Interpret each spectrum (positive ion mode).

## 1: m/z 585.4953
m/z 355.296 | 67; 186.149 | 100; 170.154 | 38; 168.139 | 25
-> No confident match or formula. tR 13.3 min.

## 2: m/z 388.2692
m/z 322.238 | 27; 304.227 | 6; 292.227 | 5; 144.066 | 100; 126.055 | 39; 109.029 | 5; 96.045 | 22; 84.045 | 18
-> Composition C20H38NO6+; not identified further. tR 13.2 min.
Assigned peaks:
84.045 C4H6NO+
96.045 C5H6NO+
109.029 C6H5O2+
126.055 C6H8NO2+
144.066 C6H10NO3+

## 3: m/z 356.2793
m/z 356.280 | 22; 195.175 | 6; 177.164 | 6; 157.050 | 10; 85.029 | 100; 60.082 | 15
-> Fragments are those of a acylcarnitine. Mass fits CAR 13:1, C20H37NO4, as [M+H]+. tR 13.6 min.
Assigned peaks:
60.082 C3H10N+
85.029 C4H5O2+
157.050 C7H9O4+
177.164 C13H21+
195.175 C13H23O+
356.280 C20H38NO4+ (precursor)

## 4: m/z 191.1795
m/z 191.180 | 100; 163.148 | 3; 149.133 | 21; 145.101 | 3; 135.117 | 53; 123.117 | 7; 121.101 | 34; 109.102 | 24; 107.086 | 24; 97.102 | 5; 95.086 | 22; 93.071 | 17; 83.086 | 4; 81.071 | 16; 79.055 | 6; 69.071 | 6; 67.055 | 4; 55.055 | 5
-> Composition C14H23+; not identified further. tR 13.0 min.
Assigned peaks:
55.055 C4H7+
67.055 C5H7+
69.071 C5H9+
79.055 C6H7+
81.071 C6H9+
83.086 C6H11+
93.071 C7H9+ (loss of C7H14)
95.086 C7H11+ (loss of C7H12)
97.102 C7H13+ (loss of C7H10)
107.086 C8H11+ (loss of C6H12)
109.102 C8H13+ (loss of C6H10)
121.101 C9H13+ (loss of C5H10)
123.117 C9H15+ (loss of C5H8)
135.117 C10H15+ (loss of C4H8)
149.133 C11H17+ (loss of C3H6)
163.148 C12H19+ (loss of C2H4)
191.180 C14H23+ (precursor)

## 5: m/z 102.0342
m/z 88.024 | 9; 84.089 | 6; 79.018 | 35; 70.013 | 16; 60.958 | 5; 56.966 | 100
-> No annotation. tR 13.6 min.

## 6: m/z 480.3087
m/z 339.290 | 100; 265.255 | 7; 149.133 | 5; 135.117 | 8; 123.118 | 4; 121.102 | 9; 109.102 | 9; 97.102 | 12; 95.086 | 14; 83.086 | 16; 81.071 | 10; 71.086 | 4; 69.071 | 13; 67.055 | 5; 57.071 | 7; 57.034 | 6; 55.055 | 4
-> Lipid: LPE 18:1 (C23H46NO7P, [M+H]+). Double-bond position and branching are not determined. tR 13.5 min.
Assigned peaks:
55.055 C4H7+
57.034 C3H5O+
57.071 C4H9+
67.055 C5H7+
69.071 C5H9+
71.086 C5H11+
81.071 C6H9+
83.086 C6H11+
95.086 C7H11+
97.102 C7H13+
109.102 C8H13+
121.102 C9H13+
123.118 C9H15+
135.117 C10H15+
149.133 C11H17+
265.255 C18H33O+

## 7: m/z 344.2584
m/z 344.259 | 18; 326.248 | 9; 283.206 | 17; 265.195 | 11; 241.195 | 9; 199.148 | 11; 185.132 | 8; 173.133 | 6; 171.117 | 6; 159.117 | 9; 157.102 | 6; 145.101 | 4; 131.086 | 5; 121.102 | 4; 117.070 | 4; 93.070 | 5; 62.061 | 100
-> Level 3: NAE 20:6 | C22H33NO2 | [M+H]+. tR 13.1 min.
Assigned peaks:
62.061 C2H8NO+
93.070 C7H9+
117.070 C9H9+
121.102 C9H13+
131.086 C10H11+
145.101 C11H13+
157.102 C12H13+
159.117 C12H15+
171.117 C13H15+
173.133 C13H17+
185.132 C14H17+
199.148 C15H19+
265.195 C20H25+ (loss of C2H9NO2)
326.248 C22H32NO+ (loss of H2O)
344.259 C22H34NO2+ (precursor)

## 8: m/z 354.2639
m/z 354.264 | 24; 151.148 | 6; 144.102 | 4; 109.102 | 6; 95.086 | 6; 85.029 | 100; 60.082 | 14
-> Fragments are those of a acylcarnitine. Mass fits CAR 13:2, C20H35NO4, as [M+H]+. tR 13.1 min.
Assigned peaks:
60.082 C3H10N+
85.029 C4H5O2+
95.086 C7H11+
109.102 C8H13+
144.102 C7H14NO2+
151.148 C11H19+
354.264 C20H36NO4+ (precursor)

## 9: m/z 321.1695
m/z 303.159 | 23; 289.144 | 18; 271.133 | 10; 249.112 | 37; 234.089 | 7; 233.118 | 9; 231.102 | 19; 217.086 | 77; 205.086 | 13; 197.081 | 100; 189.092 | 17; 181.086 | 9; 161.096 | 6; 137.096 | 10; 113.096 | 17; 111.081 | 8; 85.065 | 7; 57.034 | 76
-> Composition C18H25O5+; not identified further. tR 13.6 min.
Assigned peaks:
57.034 C3H5O+
85.065 C5H9O+
111.081 C7H11O+
113.096 C7H13O+
137.096 C9H13O+
161.096 C11H13O+
181.086 C10H13O3+
189.092 C12H13O2+
197.081 C10H13O4+
205.086 C12H13O3+
217.086 C13H13O3+
231.102 C14H15O3+ (loss of C4H10O2)
233.118 C14H17O3+ (loss of C4H8O2)
249.112 C14H17O4+ (loss of C4H8O)
289.144 C17H21O4+ (loss of CH4O)

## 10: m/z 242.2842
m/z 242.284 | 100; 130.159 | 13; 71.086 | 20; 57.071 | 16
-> Composition C16H36N+; not identified further. Likely class: Organonitrogen compounds. tR 13.4 min.
Assigned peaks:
57.071 C4H9+
71.086 C5H11+
130.159 C8H20N+
242.284 C16H36N+ (precursor)

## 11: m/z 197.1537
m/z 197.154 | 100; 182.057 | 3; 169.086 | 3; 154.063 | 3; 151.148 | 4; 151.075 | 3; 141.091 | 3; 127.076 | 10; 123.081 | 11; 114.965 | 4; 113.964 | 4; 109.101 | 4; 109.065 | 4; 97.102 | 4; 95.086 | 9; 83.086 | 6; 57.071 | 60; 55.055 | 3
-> C12H21O2+; most likely C12H20O2 as [M+H]+. No structure assigned. tR 13.5 min.
Assigned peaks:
55.055 C4H7+
57.071 C4H9+
83.086 C6H11+
95.086 C7H11+
97.102 C7H13+
109.065 C7H9O+ (loss of C5H12O)
109.101 C8H13+ (loss of C4H8O2)
123.081 C8H11O+ (loss of C4H10O)
127.076 C7H11O2+ (loss of C5H10)
141.091 C8H13O2+ (loss of C4H8)
151.148 C11H19+ (loss of CH2O2)
197.154 C12H21O2+ (precursor)

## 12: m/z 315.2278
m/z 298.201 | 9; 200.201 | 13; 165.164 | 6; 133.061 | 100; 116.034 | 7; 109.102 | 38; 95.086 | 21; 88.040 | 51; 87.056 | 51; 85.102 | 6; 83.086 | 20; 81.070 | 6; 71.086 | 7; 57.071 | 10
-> C16H31N2O4+; most likely C16H30N2O4 as [M+H]+. No structure assigned. Likely class: Carboxylic acids and derivatives. tR 13.4 min.
Assigned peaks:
57.071 C4H9+
71.086 C5H11+
81.070 C6H9+
83.086 C6H11+
85.102 C6H13+
87.056 C3H7N2O+
88.040 C3H6NO2+
95.086 C7H11+
109.102 C8H13+
116.034 C4H6NO3+
133.061 C4H9N2O3+
165.164 C12H21+
200.201 C12H26NO+

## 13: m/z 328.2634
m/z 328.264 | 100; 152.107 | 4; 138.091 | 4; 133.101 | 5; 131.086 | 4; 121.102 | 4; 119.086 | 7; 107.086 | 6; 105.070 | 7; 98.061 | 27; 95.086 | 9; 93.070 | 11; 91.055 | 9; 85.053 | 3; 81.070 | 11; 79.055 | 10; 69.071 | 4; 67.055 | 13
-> Best ion formula, uncertain: C22H34NO+. tR 13.7 min.
Assigned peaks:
67.055 C5H7+
69.071 C5H9+
79.055 C6H7+
81.070 C6H9+
91.055 C7H7+
93.070 C7H9+
95.086 C7H11+
98.061 C5H8NO+
105.070 C8H9+
107.086 C8H11+
119.086 C9H11+
121.102 C9H13+
131.086 C10H11+
133.101 C10H13+
138.091 C8H12NO+
152.107 C9H14NO+
328.264 C22H34NO+ (precursor)

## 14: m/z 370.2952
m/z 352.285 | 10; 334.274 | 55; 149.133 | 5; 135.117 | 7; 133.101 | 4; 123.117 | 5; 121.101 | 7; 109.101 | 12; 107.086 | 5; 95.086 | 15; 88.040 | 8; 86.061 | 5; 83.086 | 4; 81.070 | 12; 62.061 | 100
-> Composition C21H40NO4+; not identified further. tR 13.4 min.
Assigned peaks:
62.061 C2H8NO+
81.070 C6H9+
83.086 C6H11+
86.061 C4H8NO+
88.040 C3H6NO2+
95.086 C7H11+
107.086 C8H11+
109.101 C8H13+
121.101 C9H13+
123.117 C9H15+
133.101 C10H13+
135.117 C10H15+
149.133 C11H17+

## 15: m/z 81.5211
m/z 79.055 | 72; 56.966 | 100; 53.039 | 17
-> No confident match or formula. tR 13.6 min.

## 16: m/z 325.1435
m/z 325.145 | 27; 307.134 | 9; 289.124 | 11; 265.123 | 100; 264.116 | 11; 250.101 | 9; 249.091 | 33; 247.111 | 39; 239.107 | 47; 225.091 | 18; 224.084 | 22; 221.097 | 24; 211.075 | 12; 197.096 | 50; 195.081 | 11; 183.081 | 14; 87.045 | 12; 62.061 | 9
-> Composition C20H21O4+; not identified further. tR 13.3 min.
Assigned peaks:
87.045 C4H7O2+
183.081 C13H11O+
195.081 C14H11O+
197.096 C14H13O+
221.097 C16H13O+
224.084 C15H12O2+•
225.091 C15H13O2+
239.107 C16H15O2+ (loss of C4H6O2)
249.091 C17H13O2+ (loss of C3H8O2)
264.116 C18H16O2+•
265.123 C18H17O2+ (loss of C2H4O2)
289.124 C20H17O2+ (loss of 2 H2O)
307.134 C20H19O3+ (loss of H2O)
325.145 C20H21O4+ (precursor)

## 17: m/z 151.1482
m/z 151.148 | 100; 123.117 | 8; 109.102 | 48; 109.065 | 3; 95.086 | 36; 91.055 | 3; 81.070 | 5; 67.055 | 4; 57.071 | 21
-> Composition C11H19+; not identified further. tR 13.1 min.
Assigned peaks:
57.071 C4H9+ (loss of C7H10)
67.055 C5H7+ (loss of C6H12)
81.070 C6H9+ (loss of C5H10)
95.086 C7H11+ (loss of C4H8)
109.102 C8H13+ (loss of C3H6)
123.117 C9H15+ (loss of C2H4)
151.148 C11H19+ (precursor)

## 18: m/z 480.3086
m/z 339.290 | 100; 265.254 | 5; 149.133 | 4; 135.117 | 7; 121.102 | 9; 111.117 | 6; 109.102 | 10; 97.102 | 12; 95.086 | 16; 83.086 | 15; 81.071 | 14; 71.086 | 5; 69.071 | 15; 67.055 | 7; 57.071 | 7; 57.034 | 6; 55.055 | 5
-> Lipid: LPE 18:1 (C23H46NO7P, [M+H]+). tR 13.2 min.
Assigned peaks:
55.055 C4H7+
57.034 C3H5O+
57.071 C4H9+
67.055 C5H7+
69.071 C5H9+
71.086 C5H11+
81.071 C6H9+
83.086 C6H11+
95.086 C7H11+
97.102 C7H13+
109.102 C8H13+
111.117 C8H15+
121.102 C9H13+
135.117 C10H15+
149.133 C11H17+
265.254 C18H33O+

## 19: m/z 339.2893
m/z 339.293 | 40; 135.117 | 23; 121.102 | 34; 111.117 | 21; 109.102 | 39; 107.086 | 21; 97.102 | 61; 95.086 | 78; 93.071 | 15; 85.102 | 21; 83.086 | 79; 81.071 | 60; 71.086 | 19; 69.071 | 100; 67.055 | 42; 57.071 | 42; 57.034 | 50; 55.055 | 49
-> C21H39O3+; most likely C21H40O4 as [M+H-H2O]+. No structure assigned. tR 13.5 min.
Assigned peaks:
55.055 C4H7+
57.034 C3H5O+
57.071 C4H9+
67.055 C5H7+
69.071 C5H9+
71.086 C5H11+
81.071 C6H9+
83.086 C6H11+
85.102 C6H13+
93.071 C7H9+
95.086 C7H11+
97.102 C7H13+
107.086 C8H11+
109.102 C8H13+
111.117 C8H15+
121.102 C9H13+
135.117 C10H15+
339.293 C21H39O3+ (precursor)

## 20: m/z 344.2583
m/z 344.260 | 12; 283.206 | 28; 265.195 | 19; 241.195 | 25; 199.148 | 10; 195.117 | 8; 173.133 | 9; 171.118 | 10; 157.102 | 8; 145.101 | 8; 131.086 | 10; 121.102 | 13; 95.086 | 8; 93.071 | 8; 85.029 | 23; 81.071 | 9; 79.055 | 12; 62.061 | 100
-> Lipid: NAE 20:6 (C22H33NO2, [M+H]+). tR 13.6 min.
Assigned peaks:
62.061 C2H8NO+
79.055 C6H7+
81.071 C6H9+
85.029 C4H5O2+
93.071 C7H9+
95.086 C7H11+
121.102 C9H13+
131.086 C10H11+
145.101 C11H13+
157.102 C12H13+
171.118 C13H15+
173.133 C13H17+
199.148 C15H19+
241.195 C18H25+
265.195 C20H25+ (loss of C2H9NO2)
283.206 C20H27O+ (loss of C2H7NO)
344.260 C22H34NO2+ (precursor)

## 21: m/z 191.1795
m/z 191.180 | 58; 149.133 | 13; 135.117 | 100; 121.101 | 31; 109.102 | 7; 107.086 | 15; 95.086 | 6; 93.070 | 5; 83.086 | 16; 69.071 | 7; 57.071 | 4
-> Composition C14H23+; not identified further. tR 13.4 min.
Assigned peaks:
57.071 C4H9+
69.071 C5H9+
83.086 C6H11+
93.070 C7H9+ (loss of C7H14)
95.086 C7H11+ (loss of C7H12)
107.086 C8H11+ (loss of C6H12)
109.102 C8H13+ (loss of C6H10)
121.101 C9H13+ (loss of C5H10)
135.117 C10H15+ (loss of C4H8)
149.133 C11H17+ (loss of C3H6)
191.180 C14H23+ (precursor)

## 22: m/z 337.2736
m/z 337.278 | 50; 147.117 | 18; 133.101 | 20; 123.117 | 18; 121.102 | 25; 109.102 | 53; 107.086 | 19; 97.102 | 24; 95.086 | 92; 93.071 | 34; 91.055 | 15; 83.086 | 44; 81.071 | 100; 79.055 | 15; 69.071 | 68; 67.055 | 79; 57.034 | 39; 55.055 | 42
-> Lipid MG 18:2 (C21H38O4, [M+H-H2O]+); chains and positions are not fixed. tR 13.3 min.
Assigned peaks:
55.055 C4H7+
57.034 C3H5O+
67.055 C5H7+
69.071 C5H9+
79.055 C6H7+
81.071 C6H9+
83.086 C6H11+
91.055 C7H7+
93.071 C7H9+
95.086 C7H11+
97.102 C7H13+
107.086 C8H11+
109.102 C8H13+
121.102 C9H13+
123.117 C9H15+
133.101 C10H13+
147.117 C11H15+
337.278 C21H37O3+ (precursor)

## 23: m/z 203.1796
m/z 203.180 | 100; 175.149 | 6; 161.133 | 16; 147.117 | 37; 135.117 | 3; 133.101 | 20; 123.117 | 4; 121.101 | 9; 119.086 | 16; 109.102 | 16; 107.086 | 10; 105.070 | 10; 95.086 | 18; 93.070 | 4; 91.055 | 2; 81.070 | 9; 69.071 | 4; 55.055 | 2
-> Composition C15H23+; not identified further. tR 13.5 min.
Assigned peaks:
55.055 C4H7+
69.071 C5H9+
81.070 C6H9+
91.055 C7H7+
93.070 C7H9+
95.086 C7H11+
105.070 C8H9+ (loss of C7H14)
107.086 C8H11+ (loss of C7H12)
109.102 C8H13+ (loss of C7H10)
119.086 C9H11+ (loss of C6H12)
121.101 C9H13+ (loss of C6H10)
123.117 C9H15+ (loss of C6H8)
133.101 C10H13+ (loss of C5H10)
135.117 C10H15+ (loss of C5H8)
147.117 C11H15+ (loss of C4H8)
161.133 C12H17+ (loss of C3H6)
175.149 C13H19+ (loss of C2H4)
203.180 C15H23+ (precursor)

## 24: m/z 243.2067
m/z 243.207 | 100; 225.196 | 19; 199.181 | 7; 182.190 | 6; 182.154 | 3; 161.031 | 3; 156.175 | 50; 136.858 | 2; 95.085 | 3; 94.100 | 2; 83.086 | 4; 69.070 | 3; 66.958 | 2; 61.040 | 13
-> Composition C13H27N2O2+; not identified further. tR 13.2 min.
Assigned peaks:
69.070 C5H9+
83.086 C6H11+
95.085 C7H11+
156.175 C10H22N+ (loss of C3H5NO2)
182.154 C11H20NO+ (loss of C2H7NO)
182.190 C12H24N+ (loss of CH3NO2)
199.181 C11H23N2O+ (loss of C2H4O)
225.196 C13H25N2O+ (loss of H2O)
243.207 C13H27N2O2+ (precursor)

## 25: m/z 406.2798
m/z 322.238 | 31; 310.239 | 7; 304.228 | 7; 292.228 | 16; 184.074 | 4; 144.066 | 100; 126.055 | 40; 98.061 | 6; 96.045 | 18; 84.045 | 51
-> Composition C20H40NO7+; not identified further. tR 13.2 min.
Assigned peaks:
84.045 C4H6NO+
96.045 C5H6NO+
98.061 C5H8NO+
126.055 C6H8NO2+
144.066 C6H10NO3+
292.228 C18H30NO2+
304.228 C19H30NO2+
310.239 C18H32NO3+ (loss of C2H8O4)
322.238 C19H32NO3+ (loss of CH8O4)

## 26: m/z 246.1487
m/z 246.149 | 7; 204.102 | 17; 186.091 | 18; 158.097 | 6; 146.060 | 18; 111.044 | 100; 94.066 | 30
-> C15H20NO2+; most likely C15H19NO2 as [M+H]+. No structure assigned. tR 13.6 min.
Assigned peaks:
94.066 C6H8N+
111.044 C6H7O2+
146.060 C9H8NO+
158.097 C11H12N+ (loss of C4H8O2)
186.091 C12H12NO+ (loss of C3H8O)
204.102 C12H14NO2+ (loss of C3H6)
246.149 C15H20NO2+ (precursor)

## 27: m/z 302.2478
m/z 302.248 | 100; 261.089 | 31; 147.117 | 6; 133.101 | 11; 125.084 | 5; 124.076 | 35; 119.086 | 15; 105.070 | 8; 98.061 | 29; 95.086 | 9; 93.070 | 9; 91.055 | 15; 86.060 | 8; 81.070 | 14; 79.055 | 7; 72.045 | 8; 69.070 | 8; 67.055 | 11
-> Composition C20H32NO+; not identified further. tR 13.5 min.
Assigned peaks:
67.055 C5H7+
69.070 C5H9+
72.045 C3H6NO+
79.055 C6H7+
81.070 C6H9+
86.060 C4H8NO+
91.055 C7H7+
93.070 C7H9+
95.086 C7H11+
98.061 C5H8NO+
105.070 C8H9+
119.086 C9H11+
124.076 C7H10NO+
133.101 C10H13+
147.117 C11H15+
302.248 C20H32NO+ (precursor)

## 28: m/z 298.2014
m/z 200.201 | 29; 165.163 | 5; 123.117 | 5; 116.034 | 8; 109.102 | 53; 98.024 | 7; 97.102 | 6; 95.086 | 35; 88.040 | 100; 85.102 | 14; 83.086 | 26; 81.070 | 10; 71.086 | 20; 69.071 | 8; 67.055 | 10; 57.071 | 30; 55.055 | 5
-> Composition C16H28NO4+; not identified further. tR 13.4 min.
Assigned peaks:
55.055 C4H7+
57.071 C4H9+
67.055 C5H7+
69.071 C5H9+
71.086 C5H11+
81.070 C6H9+
83.086 C6H11+
85.102 C6H13+
88.040 C3H6NO2+
95.086 C7H11+
97.102 C7H13+
98.024 C4H4NO2+
109.102 C8H13+
116.034 C4H6NO3+
123.117 C9H15+
200.201 C12H26NO+ (loss of C4H2O3)

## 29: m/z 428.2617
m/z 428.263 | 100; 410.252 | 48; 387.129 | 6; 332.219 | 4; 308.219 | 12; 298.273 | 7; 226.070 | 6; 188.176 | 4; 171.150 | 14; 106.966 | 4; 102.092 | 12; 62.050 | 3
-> C20H39NNaO7+; most likely C20H39NO7 as [M+Na]+. No structure assigned. Another ion of the same compound would help confirm this. tR 13.2 min.
Assigned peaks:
102.092 C5H12NO+
226.070 C8H13NNaO5+
410.252 C20H37NNaO6+ (loss of H2O)
428.263 C20H39NNaO7+ (precursor)

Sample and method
Organism: Caenorhabditis elegans
Instrument: Q Exactive HF
Study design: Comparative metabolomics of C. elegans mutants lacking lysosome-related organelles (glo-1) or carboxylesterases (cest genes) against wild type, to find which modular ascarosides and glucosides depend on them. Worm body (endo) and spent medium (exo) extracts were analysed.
Preparation in this study: Methanol extraction of lyophilized worm pellets or spent medium; Vanquish UHPLC, Hypersil GOLD C18, water-acetonitrile with 0.1% formic acid; Q Exactive HF, positive mode, MS2 acquisition.
This injection: method: MS2 acquisition: top5; material: spent medium (exo-metabolome); genotype: glo-1 null mutant
Data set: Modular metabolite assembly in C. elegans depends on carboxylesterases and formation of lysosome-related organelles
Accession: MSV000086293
